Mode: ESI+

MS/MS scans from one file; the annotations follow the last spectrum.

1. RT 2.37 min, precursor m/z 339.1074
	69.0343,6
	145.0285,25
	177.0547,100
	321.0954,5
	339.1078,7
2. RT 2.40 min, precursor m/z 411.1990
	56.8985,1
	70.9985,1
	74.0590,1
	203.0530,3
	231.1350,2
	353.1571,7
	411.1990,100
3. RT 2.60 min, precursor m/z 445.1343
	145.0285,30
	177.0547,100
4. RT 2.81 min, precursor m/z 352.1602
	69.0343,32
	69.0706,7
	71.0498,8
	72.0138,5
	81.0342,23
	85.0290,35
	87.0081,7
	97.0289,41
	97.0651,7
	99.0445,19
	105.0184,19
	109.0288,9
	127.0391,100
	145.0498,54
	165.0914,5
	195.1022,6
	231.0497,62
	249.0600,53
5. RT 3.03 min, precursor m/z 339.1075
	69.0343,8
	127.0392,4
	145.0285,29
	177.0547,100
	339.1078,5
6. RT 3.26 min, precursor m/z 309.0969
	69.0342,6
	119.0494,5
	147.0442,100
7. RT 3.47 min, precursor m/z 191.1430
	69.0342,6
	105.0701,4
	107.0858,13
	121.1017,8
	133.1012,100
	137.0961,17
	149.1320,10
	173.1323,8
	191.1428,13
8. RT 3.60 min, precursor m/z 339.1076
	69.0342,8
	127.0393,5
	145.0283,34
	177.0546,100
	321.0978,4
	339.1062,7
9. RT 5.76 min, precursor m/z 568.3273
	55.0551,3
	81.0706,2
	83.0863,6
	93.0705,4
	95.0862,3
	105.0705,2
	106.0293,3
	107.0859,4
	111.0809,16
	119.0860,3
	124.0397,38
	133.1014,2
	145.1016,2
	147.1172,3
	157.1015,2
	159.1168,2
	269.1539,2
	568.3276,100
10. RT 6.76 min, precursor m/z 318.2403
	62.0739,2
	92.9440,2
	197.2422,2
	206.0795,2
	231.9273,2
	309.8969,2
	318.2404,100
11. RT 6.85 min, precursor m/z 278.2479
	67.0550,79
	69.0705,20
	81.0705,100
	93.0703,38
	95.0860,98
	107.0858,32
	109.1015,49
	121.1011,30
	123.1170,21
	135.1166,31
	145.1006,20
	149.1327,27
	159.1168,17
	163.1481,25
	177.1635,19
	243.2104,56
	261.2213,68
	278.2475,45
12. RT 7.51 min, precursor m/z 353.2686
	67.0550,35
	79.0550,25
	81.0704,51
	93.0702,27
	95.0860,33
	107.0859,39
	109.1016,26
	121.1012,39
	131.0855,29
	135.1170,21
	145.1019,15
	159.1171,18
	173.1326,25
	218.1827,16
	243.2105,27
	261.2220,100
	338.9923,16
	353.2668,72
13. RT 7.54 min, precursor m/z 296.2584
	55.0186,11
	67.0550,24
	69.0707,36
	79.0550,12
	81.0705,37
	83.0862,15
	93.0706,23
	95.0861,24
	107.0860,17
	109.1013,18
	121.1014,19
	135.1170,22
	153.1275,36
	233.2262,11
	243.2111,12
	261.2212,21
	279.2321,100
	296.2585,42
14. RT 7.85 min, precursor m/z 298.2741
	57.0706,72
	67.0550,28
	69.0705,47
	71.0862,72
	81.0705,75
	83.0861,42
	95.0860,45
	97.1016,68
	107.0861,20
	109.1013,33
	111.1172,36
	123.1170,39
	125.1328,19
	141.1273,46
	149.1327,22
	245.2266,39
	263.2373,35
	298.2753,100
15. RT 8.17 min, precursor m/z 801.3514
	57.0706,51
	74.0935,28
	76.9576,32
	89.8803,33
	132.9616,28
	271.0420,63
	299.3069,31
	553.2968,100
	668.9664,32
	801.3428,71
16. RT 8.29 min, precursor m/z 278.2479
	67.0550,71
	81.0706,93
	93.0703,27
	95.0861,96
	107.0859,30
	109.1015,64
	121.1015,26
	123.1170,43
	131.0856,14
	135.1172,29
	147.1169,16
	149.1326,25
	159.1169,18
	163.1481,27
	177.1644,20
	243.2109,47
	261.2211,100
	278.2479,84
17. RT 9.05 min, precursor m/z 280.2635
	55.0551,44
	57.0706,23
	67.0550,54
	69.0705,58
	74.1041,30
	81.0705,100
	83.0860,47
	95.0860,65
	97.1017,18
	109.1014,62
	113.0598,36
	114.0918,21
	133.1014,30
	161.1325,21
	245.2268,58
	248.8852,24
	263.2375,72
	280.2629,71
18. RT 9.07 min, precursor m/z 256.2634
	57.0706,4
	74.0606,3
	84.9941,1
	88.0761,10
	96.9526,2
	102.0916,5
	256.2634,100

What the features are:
1 (339.1074): Composition C16H19O8+; not identified further. Class: Cinnamic acids and derivatives.
Peak formulas, by exact mass: 339.1078 precursor; 177.0547 C10H9O3+; 145.0285 C9H5O2+; 69.0343 C4H5O+
2 (411.1990): Ion C19H32NaO8+, likely [M+Na]+ of C19H32O8; structure open. Estimated probability 0.97.
Peak formulas, by exact mass: 411.1990 precursor; 353.1571 C16H26NaO7+ (loss of C3H6O); 203.0530 C6H12NaO6+
Candidates for C19H32O8 [M+Na]+, with the chance of each: CC(=O)CC(O)C1=C(C)CC(OC2OC(CO)C(O)C(O)C2O)CC1(C)C (in silico) 0.06; CC(=O)CCC1=C(C)C(OC2OC(CO)C(O)C(O)C2O)C(O)CC1(C)C 0.03; Rehmaionoside C, CC(=O)C=CC1(O)C(C)(C)CCCC1(C)OC1OC(CO)C(O)C(O)C1O 0.03; none of these 0.88
3 (445.1343): Ion C19H25O12+, likely [M+H]+ of C19H24O12; structure open. Estimated probability 0.98.
Peak formulas, by exact mass: 177.0547 C10H9O3+; 145.0285 C9H5O2+
4 (352.1602): Ion C14H26NO9+, likely [M+NH4]+ of C14H22O9; structure open.
Peak formulas, by exact mass: 195.1022 C11H15O3+; 165.0914 C10H13O2+; 145.0498 C6H9O4+; 127.0391 C6H7O3+; 109.0288 C6H5O2+; 105.0184 C3H5O4+; 99.0445 C5H7O2+; 97.0651 C6H9O+; 97.0289 C5H5O2+; 87.0081 C3H3O3+; 85.0290 C4H5O2+; 81.0342 C5H5O+; 71.0498 C4H7O+; 69.0706 C5H9+; 69.0343 C4H5O+
Candidates for C14H22O9 [M+NH4]+, with the chance of each: CC(C)=CCOC1OC(COC(=O)CC(=O)O)C(O)C(O)C1O (in silico) 0.10; C=CC(C)(C)OC1OC(COC(=O)CC(=O)O)C(O)C(O)C1O (in silico) 0.04; none of these 0.86
5 (339.1075): Composition C16H19O8+; not identified further. Estimated probability 1.00.
Peak formulas, by exact mass: 339.1078 precursor; 177.0547 C10H9O3+; 145.0285 C9H5O2+; 127.0392 C6H7O3+; 69.0343 C4H5O+
6 (309.0969): Composition C15H17O7+; not identified further.
Peak formulas, by exact mass: 147.0442 C9H7O2+; 119.0494 C8H7O+; 69.0342 C4H5O+
7 (191.1430): Composition C13H19O+; not identified further. Estimated probability 1.00.
Peak formulas, by exact mass: 191.1428 precursor; 173.1323 C13H17+ (loss of H2O); 149.1320 C11H17+ (loss of C2H2O); 137.0961 C9H13O+ (loss of C4H6); 133.1012 C10H13+ (loss of C3H6O); 121.1017 C9H13+ (loss of C4H6O); 107.0858 C8H11+ (loss of C5H8O); 105.0701 C8H9+ (loss of C5H10O); 69.0342 C4H5O+
Candidates, with the chance of each: CC1=CC(=O)CC(C)(C)C1C=CC(C)O as [M+H-H2O]+ 0.09; 4-(2,6,6-Trimethylcyclohexa-1,3-dienyl)but-3-en-2-one, CC(=O)C=CC1=C(C)C=CCC1(C)C as [M+H]+ 0.05; CC(=O)C=CC1C(C)=CCC(O)C1(C)C as [M+H-H2O]+ 0.04; Megastigmatrienone, C=CC=CC1C(C)=CC(=O)CC1(C)C as [M+H]+ 0.03; none of these 0.79
8 (339.1076): Composition C16H19O8+; not identified further.
Peak formulas, by exact mass: 339.1062 precursor; 321.0978 C16H17O7+ (loss of H2O); 177.0546 C10H9O3+; 145.0283 C9H5O2+; 127.0393 C6H7O3+; 69.0342 C4H5O+
9 (568.3273): Best ion formula, uncertain: C33H46NO7+. Estimated probability 0.80.
Peak formulas, by exact mass: 568.3276 precursor; 269.1539 C18H21O2+; 159.1168 C12H15+; 157.1015 C12H13+; 147.1172 C11H15+; 145.1016 C11H13+; 133.1014 C10H13+; 124.0397 C6H6NO2+; 119.0860 C9H11+; 111.0809 C7H11O+; 107.0859 C8H11+; 106.0293 C6H4NO+; 105.0705 C8H9+; 95.0862 C7H11+; 93.0705 C7H9+; 83.0863 C6H11+; 81.0706 C6H9+; 55.0551 C4H7+
10 (318.2403): No confident match or formula.
11 (278.2479): Composition C18H32NO+; not identified further.
Peak formulas, by exact mass: 278.2475 precursor; 261.2213 C18H29O+ (loss of NH3); 243.2104 C18H27+ (loss of H2O + NH3); 177.1635 C13H21+; 163.1481 C12H19+; 149.1327 C11H17+; 145.1006 C11H13+; 135.1166 C10H15+; 123.1170 C9H15+; 121.1011 C9H13+; 109.1015 C8H13+; 107.0858 C8H11+; 95.0860 C7H11+; 93.0703 C7H9+; 81.0705 C6H9+; 69.0705 C5H9+; 67.0550 C5H7+
12 (353.2686): C21H36O4, [M+H]+: MG 18:3 or an isomer (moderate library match).
Peak formulas, by exact mass: 353.2668 precursor; 261.2220 C18H29O+ (loss of C3H8O3); 173.1326 C13H17+; 159.1171 C12H15+; 145.1019 C11H13+; 135.1170 C10H15+; 131.0855 C10H11+; 121.1012 C9H13+; 109.1016 C8H13+; 107.0859 C8H11+; 95.0860 C7H11+; 93.0702 C7H9+; 81.0704 C6H9+; 79.0550 C6H7+; 67.0550 C5H7+
13 (296.2584): Composition C18H34NO2+; not identified further.
Peak formulas, by exact mass: 296.2585 precursor; 279.2321 C18H31O2+ (loss of NH3); 261.2212 C18H29O+ (loss of H2O + NH3); 243.2111 C18H27+ (loss of 2 H2O + NH3); 233.2262 C17H29+ (loss of CH5NO2); 153.1275 C10H17O+; 135.1170 C10H15+; 121.1014 C9H13+; 109.1013 C8H13+; 107.0860 C8H11+; 95.0861 C7H11+; 93.0706 C7H9+; 83.0862 C6H11+; 81.0705 C6H9+; 79.0550 C6H7+; 69.0707 C5H9+; 67.0550 C5H7+; 55.0186 C3H3O+
14 (298.2741): Composition C18H36NO2+; not identified further.
Peak formulas, by exact mass: 298.2753 precursor; 263.2373 C18H31O+ (loss of H2O + NH3); 245.2266 C18H29+ (loss of 2 H2O + NH3); 149.1327 C11H17+; 141.1273 C9H17O+; 125.1328 C9H17+; 123.1170 C9H15+; 111.1172 C8H15+; 109.1013 C8H13+; 107.0861 C8H11+; 97.1016 C7H13+; 95.0860 C7H11+; 83.0861 C6H11+; 81.0705 C6H9+; 71.0862 C5H11+; 69.0705 C5H9+; 67.0550 C5H7+; 57.0706 C4H9+
15 (801.3514): Unknown.
16 (278.2479): Composition C18H32NO+; not identified further. Estimated probability 0.98.
Peak formulas, by exact mass: 278.2479 precursor; 261.2211 C18H29O+ (loss of NH3); 243.2109 C18H27+ (loss of H2O + NH3); 177.1644 C13H21+; 163.1481 C12H19+; 149.1326 C11H17+; 147.1169 C11H15+; 135.1172 C10H15+; 131.0856 C10H11+; 123.1170 C9H15+; 121.1015 C9H13+; 109.1015 C8H13+; 107.0859 C8H11+; 95.0861 C7H11+; 93.0703 C7H9+; 81.0706 C6H9+; 67.0550 C5H7+
17 (280.2635): Composition C18H34NO+; not identified further. Estimated probability 0.99.
Peak formulas, by exact mass: 280.2629 precursor; 263.2375 C18H31O+ (loss of NH3); 245.2268 C18H29+ (loss of H2O + NH3); 133.1014 C10H13+; 114.0918 C6H12NO+; 109.1014 C8H13+; 97.1017 C7H13+; 95.0860 C7H11+; 83.0860 C6H11+; 81.0705 C6H9+; 69.0705 C5H9+; 67.0550 C5H7+; 57.0706 C4H9+; 55.0551 C4H7+
18 (256.2634): Ion C16H34NO+, likely [M+H]+ of C16H33NO; structure open.
Peak formulas, by exact mass: 256.2634 precursor; 102.0916 C5H12NO+; 88.0761 C4H10NO+; 74.0606 C3H8NO+; 57.0706 C4H9+
Candidates for C16H33NO [M+H]+, with the chance of each: Palmitamide, CCCCCCCCCCCCCCCC(N)=O 0.43; 4-Dodecylmorpholine, CCCCCCCCCCCCN1CCOCC1 0.04; none of these 0.53
